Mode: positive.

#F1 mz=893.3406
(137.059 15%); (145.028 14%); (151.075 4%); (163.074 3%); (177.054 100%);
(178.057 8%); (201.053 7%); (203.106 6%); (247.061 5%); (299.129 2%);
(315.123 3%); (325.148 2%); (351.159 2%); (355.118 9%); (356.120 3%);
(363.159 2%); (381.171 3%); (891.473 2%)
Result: Composition C50H53O15+; not identified further. (p = 0.94). Elutes at 6.1 min.

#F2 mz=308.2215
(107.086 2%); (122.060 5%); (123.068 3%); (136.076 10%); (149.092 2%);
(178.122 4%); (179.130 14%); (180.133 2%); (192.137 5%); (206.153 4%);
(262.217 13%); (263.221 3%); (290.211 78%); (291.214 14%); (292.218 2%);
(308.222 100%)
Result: Likely formula C18H29NO3 ([M+H]+, ion C18H30NO3+). (p = 1.00). Elutes at 4.8 min.

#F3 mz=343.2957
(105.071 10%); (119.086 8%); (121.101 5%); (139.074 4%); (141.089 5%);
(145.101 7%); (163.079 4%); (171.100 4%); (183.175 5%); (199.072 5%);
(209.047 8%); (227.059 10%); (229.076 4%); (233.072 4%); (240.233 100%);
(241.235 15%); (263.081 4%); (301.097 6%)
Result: Composition C19H39N2O3+; not identified further. (p = 0.99). Elutes at 5.8 min.

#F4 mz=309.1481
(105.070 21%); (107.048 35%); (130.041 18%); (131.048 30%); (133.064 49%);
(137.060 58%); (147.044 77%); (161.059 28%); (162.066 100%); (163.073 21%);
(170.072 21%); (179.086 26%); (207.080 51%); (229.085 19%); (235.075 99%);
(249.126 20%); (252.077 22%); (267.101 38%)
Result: Tentative composition C20H21O3+. (p = 0.81). Elutes at 5.0 min.

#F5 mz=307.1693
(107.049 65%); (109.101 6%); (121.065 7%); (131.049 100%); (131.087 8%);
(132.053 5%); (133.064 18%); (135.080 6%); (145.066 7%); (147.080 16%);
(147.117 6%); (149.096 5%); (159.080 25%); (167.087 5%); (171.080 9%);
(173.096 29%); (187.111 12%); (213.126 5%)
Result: Composition C21H23O2+; not identified further. (p = 0.98). Elutes at 4.7 min.

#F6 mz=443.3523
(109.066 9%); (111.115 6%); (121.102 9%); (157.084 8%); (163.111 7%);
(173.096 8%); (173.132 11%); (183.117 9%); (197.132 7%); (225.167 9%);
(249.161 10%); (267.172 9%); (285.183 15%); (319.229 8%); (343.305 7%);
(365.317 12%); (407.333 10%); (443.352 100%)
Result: Composition C29H47O3+; not identified further. (p = 0.97). Elutes at 8.4 min.

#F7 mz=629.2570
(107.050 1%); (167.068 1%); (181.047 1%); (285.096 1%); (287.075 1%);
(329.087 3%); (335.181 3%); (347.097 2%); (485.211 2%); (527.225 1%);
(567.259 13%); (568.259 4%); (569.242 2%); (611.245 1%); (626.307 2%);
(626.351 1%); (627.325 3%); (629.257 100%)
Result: Likely formula C31H42O12 ([M+Na]+, ion C31H42NaO12+). (p = 0.96). Elutes at 4.9 min.

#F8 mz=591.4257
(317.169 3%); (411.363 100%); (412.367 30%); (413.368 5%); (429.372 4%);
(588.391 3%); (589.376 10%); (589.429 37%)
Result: Likely formula C35H58O7 ([M+H]+, ion C35H59O7+). (p = 0.94). Elutes at 8.5 min.
Chance of each structure for C35H58O7 [M+H]+: CCC(CCC(C)C1CCC2C3C(=O)C=C4CC(OC5OC(CO)C(O)C(O)C5O)CCC4(C)C3CCC12C)C(C)C: 0.47 | none of these: 0.53

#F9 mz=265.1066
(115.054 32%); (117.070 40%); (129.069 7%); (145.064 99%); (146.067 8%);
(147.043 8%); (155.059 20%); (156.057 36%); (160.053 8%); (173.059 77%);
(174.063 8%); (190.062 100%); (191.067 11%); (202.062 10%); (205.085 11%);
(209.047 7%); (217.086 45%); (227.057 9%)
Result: Composition C14H17O5+; not identified further. (p = 0.97). Elutes at 4.1 min.
Chance of each structure: COC(=O)C=CC=Cc1cc(OC)c(O)c(OC)c1 as [M+H]+: 0.06 | COc1cc(C2OCC3C(O)OCC23)cc(OC)c1O as [M+H-H2O]+: 0.05 | none of these: 0.89

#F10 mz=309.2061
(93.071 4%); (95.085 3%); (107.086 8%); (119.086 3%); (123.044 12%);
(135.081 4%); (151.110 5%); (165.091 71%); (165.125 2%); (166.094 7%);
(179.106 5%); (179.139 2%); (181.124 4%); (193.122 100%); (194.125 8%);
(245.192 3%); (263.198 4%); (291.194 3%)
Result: Composition C18H29O4+; not identified further. (p = 1.00). Elutes at 7.0 min.

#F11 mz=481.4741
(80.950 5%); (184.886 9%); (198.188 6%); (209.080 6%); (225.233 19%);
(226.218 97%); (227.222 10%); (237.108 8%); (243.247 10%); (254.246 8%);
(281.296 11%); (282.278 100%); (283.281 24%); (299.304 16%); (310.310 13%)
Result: Likely formula C30H60N2O2 ([M+H]+, ion C30H61N2O2+). (p = 0.97). Elutes at 10.6 min.
Chance of each structure for C30H60N2O2 [M+H]+: CCCCCCCCCCCCCCCC(=O)NCCNC(=O)CCCCCCCCCCC (in silico): 0.18 | none of these: 0.82

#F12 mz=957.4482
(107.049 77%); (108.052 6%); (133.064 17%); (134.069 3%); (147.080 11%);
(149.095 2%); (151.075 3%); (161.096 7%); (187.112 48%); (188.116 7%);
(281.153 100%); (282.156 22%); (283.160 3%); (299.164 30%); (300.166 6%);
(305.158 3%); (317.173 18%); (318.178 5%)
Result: Composition C50H69O18+; not identified further. (p = 0.93). Elutes at 4.2 min.
Chance of each structure for C25H34O9 [2M+H]+: OCC1OC(OC(CCc2ccc(O)cc2)CC(O)CCc2ccc(O)cc2)C(O)C(O)C1O: 0.30 | none of these: 0.70

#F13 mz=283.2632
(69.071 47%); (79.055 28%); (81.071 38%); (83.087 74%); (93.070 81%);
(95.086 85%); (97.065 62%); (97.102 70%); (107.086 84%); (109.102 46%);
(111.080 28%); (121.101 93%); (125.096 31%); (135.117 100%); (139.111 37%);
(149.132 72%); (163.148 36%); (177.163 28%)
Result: Composition C18H35O2+; not identified further. Likely class: Fatty Acyls. (p = 1.00). Elutes at 7.7 min.

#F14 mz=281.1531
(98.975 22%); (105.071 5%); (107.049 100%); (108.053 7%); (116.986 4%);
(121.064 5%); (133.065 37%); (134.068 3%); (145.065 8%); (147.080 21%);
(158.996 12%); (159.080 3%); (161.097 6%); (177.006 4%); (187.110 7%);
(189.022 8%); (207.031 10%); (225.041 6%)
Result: Composition C19H21O2+; not identified further. (p = 0.99). Elutes at 4.2 min.
Chance of each structure: 4-[7-(4-hydroxyphenyl)hepta-1,6-dienyl]phenol, Oc1ccc(C=CCCCC=Cc2ccc(O)cc2)cc1 as [M+H]+: 0.07 | 1,7-bis(4-hydroxyphenyl)-(6E)-6-hepten-3-ol, Oc1ccc(C=CCCC(O)CCc2ccc(O)cc2)cc1 as [M+H-H2O]+: 0.05 | none of these: 0.88

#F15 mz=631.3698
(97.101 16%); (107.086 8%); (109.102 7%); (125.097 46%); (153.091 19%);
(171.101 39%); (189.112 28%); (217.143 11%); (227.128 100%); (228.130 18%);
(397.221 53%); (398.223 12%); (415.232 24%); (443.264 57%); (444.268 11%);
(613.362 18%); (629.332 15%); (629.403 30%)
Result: Likely formula C32H54O12 ([M+H]+, ion C32H55O12+). (p = 0.95). Elutes at 7.2 min.
Chance of each structure for C32H54O12 [M+H]+: CCOC(=O)CCCCCCCC(=O)OCC(COC(=O)CCCCCCCC(=O)O)OC(=O)CCCCCCCC(=O)O (in silico): 0.07 | CCOC(=O)CCCCCCCC(=O)OC(COC(=O)CCCCCCCC(=O)O)COC(=O)CCCCCCCC(=O)O (in silico): 0.03 | none of these: 0.90

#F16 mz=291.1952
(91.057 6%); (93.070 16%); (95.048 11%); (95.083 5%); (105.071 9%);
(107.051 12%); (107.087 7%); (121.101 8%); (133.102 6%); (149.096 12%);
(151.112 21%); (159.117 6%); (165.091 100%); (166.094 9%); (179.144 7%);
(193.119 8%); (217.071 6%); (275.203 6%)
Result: Composition C18H27O3+; not identified further. (p = 1.00). Elutes at 7.0 min.

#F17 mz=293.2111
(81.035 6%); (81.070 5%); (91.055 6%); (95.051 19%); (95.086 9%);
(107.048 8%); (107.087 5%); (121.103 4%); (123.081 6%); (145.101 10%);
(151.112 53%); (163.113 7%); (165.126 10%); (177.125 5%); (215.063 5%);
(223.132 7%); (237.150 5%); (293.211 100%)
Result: Composition C18H29O3+; not identified further. (p = 1.00). Elutes at 6.8 min.

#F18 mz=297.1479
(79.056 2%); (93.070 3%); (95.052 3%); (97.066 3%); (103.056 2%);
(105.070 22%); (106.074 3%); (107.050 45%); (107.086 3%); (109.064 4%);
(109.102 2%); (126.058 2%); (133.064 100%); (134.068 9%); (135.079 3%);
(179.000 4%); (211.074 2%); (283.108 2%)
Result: Composition C19H21O3+; not identified further. (p = 1.00). Elutes at 4.3 min.

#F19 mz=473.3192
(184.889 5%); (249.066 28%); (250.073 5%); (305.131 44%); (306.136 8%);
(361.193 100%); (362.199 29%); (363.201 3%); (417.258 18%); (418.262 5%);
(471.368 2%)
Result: Likely formula C29H45O3P ([M+H]+, ion C29H46O3P+). Likely class: Benzene and substituted derivatives. (p = 0.94). Elutes at 9.8 min.
Chance of each structure for C29H45O3P [M+H]+: CC(C)(C)c1ccc(OP(C)(=O)Oc2ccc(C(C)(C)C)cc2C(C)(C)C)c(C(C)(C)C)c1: 0.25 | bis(2,4-ditert-butylphenyl) methyl phosphite, COP(Oc1ccc(C(C)(C)C)cc1C(C)(C)C)Oc1ccc(C(C)(C)C)cc1C(C)(C)C: 0.14 | Cc1cc(C(C)(C)C)c(OP(O)Oc2ccc(C(C)(C)C)cc2C(C)(C)C)c(C(C)(C)C)c1: 0.11 | none of these: 0.50

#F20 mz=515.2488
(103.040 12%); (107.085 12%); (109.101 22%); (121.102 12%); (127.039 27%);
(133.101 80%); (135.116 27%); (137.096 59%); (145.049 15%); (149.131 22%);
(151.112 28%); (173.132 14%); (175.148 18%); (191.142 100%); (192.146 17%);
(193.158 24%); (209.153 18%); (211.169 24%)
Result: Level 3: related to the [M+H]+ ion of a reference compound, CC1=C(C=CC(C)OC2OC(CO)C(O)C(O)C2OC2OCC(O)(CO)C2O)C(C)(C)CC(=O)C1, with +C (+12.0000 Da). Likely C25H38O11, observed as [M+H]+. The link is tentative. Elutes at 4.4 min.

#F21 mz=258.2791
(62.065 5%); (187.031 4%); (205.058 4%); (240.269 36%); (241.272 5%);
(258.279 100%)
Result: Composition C16H36NO+; not identified further. (p = 0.99). Elutes at 6.8 min.
Chance of each structure for C16H35NO [M+H]+: 14-(dimethylamino)tetradecan-2-ol, CC(O)CCCCCCCCCCCCN(C)C: 0.14 | 16-aminohexadecan-1-ol, NCCCCCCCCCCCCCCCCO: 0.08 | 1-aminohexadecan-2-ol, CCCCCCCCCCCCCCC(O)CN: 0.04 | none of these: 0.74

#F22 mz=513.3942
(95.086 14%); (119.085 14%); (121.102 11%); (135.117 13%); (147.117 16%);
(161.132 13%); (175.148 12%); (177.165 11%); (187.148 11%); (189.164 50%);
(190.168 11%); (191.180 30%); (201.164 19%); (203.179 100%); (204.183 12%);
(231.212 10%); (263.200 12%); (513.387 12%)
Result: Level 3: related to the [M+H]+ ion of Oleanolic acid 3-acetate, CC(=O)OC1CCC2(C)C(CCC3(C)C2CC=C2C4CC(C)(C)CCC4(C(=O)O)CCC23C)C1(C)C, with +CH2 (+14.0157 Da). So [M+H]+ of C33H52O4. Treat the relationship as a lead only. Elutes at 9.4 min.

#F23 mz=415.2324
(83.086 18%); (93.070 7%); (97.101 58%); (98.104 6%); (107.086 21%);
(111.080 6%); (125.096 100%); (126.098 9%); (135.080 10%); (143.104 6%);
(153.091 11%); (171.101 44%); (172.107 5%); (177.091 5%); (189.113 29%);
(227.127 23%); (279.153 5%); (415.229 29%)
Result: Composition C21H35O8+; not identified further. (p = 0.96). Elutes at 5.4 min.

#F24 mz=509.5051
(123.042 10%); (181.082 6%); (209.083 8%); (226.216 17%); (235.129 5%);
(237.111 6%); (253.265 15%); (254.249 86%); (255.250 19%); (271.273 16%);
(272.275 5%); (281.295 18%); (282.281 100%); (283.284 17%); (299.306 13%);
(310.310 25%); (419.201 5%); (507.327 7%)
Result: Likely formula C32H64N2O2 ([M+H]+, ion C32H65N2O2+). (p = 0.93). Elutes at 11.2 min.
Chance of each structure for C32H64N2O2 [M+H]+: N-[2-(tetradecanoylamino)ethyl]hexadecanamide, CCCCCCCCCCCCCCCC(=O)NCCNC(=O)CCCCCCCCCCCCC: 0.50 | none of these: 0.50

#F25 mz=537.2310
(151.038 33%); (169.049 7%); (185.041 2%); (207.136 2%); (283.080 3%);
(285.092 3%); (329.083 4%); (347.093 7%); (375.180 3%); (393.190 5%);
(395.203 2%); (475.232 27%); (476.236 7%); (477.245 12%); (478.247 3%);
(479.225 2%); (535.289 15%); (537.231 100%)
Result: Likely formula C25H38O11 ([M+Na]+, ion C25H38NaO11+). (p = 0.93). Elutes at 4.4 min.
Chance of each structure for C25H38O11 [M+Na]+: CC1=CC(=O)CC(C)(C)C1C=CC(C)OC1OC(COC(=O)CC(C)(O)CC(=O)O)C(O)C(O)C1O (in silico): 0.07 | CC1=CC(=O)CC(C)(C)C1C=CC(C)OC1OC(CO)C(O)C(OC(=O)CC(C)(O)CC(=O)O)C1O (in silico): 0.05 | none of these: 0.88

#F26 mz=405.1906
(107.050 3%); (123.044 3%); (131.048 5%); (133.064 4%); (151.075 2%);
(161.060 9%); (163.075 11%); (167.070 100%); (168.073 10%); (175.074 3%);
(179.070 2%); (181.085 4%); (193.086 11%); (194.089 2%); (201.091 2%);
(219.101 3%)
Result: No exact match. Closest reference: Hexahydrocurcumin, COc1cc(CCC(=O)CC(O)CCc2ccc(O)c(OC)c2)ccc1O ([M+H]+ 375.1802), shifted by +30.0106 (+CH2O). So [M+H]+ of C22H28O7. The scaffold is a hypothesis. Elutes at 4.0 min.

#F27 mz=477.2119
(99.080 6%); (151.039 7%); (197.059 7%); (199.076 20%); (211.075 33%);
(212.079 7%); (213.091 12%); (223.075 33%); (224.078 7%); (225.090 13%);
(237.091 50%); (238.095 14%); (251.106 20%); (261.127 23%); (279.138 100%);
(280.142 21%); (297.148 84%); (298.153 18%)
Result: Likely formula C25H32O9 ([M+H]+, ion C25H33O9+). (p = 0.99). Elutes at 4.3 min.

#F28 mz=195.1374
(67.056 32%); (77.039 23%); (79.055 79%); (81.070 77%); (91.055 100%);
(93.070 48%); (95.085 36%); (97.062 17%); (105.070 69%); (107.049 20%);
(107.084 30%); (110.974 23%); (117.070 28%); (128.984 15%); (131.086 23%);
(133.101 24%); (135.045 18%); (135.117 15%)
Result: Composition C12H19O2+; not identified further. (p = 1.00). Elutes at 5.2 min.

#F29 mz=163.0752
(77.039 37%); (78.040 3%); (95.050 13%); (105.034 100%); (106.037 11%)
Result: Composition C10H11O2+; not identified further. (p = 0.99). Elutes at 7.3 min.
Chance of each structure: Benzoylacetone, CC(=O)CC(=O)c1ccccc1 as [M+H]+: 0.30 | 2-hydroxypropyl benzoate, CC(O)COC(=O)c1ccccc1 as [M+H-H2O]+: 0.05 | Allyl benzoate, C=CCOC(=O)c1ccccc1 as [M+H]+: 0.04 | none of these: 0.61

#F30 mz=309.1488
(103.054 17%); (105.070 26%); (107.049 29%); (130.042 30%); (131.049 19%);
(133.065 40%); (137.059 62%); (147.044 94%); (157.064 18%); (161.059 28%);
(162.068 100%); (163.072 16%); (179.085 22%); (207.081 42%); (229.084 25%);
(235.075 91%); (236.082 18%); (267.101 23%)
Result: Tentative composition C20H21O3+. (p = 0.81). Elutes at 5.9 min.

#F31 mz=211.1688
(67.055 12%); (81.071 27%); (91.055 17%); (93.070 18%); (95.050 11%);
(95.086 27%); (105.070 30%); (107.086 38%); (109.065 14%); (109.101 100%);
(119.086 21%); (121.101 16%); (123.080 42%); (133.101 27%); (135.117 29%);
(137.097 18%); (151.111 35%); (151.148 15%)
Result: Composition C13H23O2+; not identified further. (p = 1.00). Elutes at 4.2 min.

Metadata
Species: Homo sapiens
Instrument: maXis
Preparation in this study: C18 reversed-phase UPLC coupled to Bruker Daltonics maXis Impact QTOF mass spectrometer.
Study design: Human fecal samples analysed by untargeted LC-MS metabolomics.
Material: feces
Method: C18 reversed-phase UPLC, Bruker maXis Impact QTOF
Study: ONR - Human- QTOF
